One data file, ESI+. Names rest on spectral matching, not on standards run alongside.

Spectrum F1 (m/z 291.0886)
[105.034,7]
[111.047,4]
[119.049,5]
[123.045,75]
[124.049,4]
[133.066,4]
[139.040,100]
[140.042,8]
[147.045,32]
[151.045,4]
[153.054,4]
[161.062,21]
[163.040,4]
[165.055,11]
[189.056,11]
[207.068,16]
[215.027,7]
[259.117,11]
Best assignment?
Level 2: epicatechin | C15H14O6 | [M+H]+ | Oc1cc(O)c2c(c1)OC(c1ccc(O)c(O)c1)C(O)C2 The isomer 3`,4,4`,5,7-Pentahydroxyflavan (Oc1cc(O)c2c(c1)OC(c1ccc(O)c(O)c1)CC2O) fits about as well. (Flavonoids). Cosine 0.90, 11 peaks. Observed at 1.5 min.
Fragment ions: 119.049 C8H7O+ (C7H8O5 lost); 123.045 C7H7O2+ (C8H8O4 lost); 139.040 C7H7O3+ (C8H8O3 lost); 147.045 C9H7O2+ (C6H8O4 lost); 161.062 C10H9O2+ (C5H6O4 lost); 163.040 C9H7O3+ (C6H8O3 lost); 165.055 C9H9O3+ (C6H6O3 lost); 189.056 C11H9O3+ (C4H6O3 lost); 207.068 C11H11O4+ (C4H4O2 lost)

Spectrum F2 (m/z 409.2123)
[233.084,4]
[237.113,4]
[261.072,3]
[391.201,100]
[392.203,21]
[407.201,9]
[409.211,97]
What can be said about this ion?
Formula C25H26F2N2O ([M+H]+), rings plus double bonds: 13. No structure assigned. Observed at 2.7 min.
Fragment ions: 391.201 C25H25F2N2+ (H2O lost); 409.211 precursor

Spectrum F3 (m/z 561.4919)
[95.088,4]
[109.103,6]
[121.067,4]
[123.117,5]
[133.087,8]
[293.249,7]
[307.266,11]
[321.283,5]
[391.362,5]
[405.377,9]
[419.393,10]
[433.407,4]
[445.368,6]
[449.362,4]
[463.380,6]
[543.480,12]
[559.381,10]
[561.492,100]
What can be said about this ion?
The ion is C36H65O4+. (p = 1.00). Observed at 6.8 min.
Fragment ions: 109.103 C8H13+; 121.067 C8H9O+; 123.117 C9H15+; 293.249 C19H33O2+; 307.266 C20H35O2+; 321.283 C21H37O2+; 391.362 C26H47O2+ (C10H18O2 lost); 405.377 C27H49O2+ (C9H16O2 lost); 419.393 C28H51O2+ (C8H14O2 lost); 433.407 C29H53O2+ (C7H12O2 lost); 445.368 C29H49O3+ (C7H16O lost); 449.362 C28H49O4+ (C8H16 lost); 463.380 C29H51O4+ (C7H14 lost); 543.480 C36H63O3+ (H2O lost); 561.492 precursor

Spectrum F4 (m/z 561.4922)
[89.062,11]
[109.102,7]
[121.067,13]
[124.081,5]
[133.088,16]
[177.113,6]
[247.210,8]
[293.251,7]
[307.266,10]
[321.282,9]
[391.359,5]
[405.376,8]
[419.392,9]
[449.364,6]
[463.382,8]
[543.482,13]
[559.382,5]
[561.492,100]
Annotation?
The ion is C36H65O4+. (p = 0.99). Observed at 6.9 min.
Fragment ions: 109.102 C8H13+; 121.067 C8H9O+; 293.251 C19H33O2+; 307.266 C20H35O2+; 321.282 C21H37O2+; 391.359 C26H47O2+ (C10H18O2 lost); 405.376 C27H49O2+ (C9H16O2 lost); 419.392 C28H51O2+ (C8H14O2 lost); 449.364 C28H49O4+ (C8H16 lost); 463.382 C29H51O4+ (C7H14 lost); 543.482 C36H63O3+ (H2O lost); 561.492 precursor

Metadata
Organism: Homo sapiens
Instrument: maXis
Preparation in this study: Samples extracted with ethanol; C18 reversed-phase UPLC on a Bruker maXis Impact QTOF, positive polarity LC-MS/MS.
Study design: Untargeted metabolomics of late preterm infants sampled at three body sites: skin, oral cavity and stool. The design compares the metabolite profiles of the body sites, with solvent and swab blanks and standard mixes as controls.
Method: C18 RP-UPLC maXis Impact positive mode
Clinical group: healthy late preterm infant
Material: skin swab
Tags: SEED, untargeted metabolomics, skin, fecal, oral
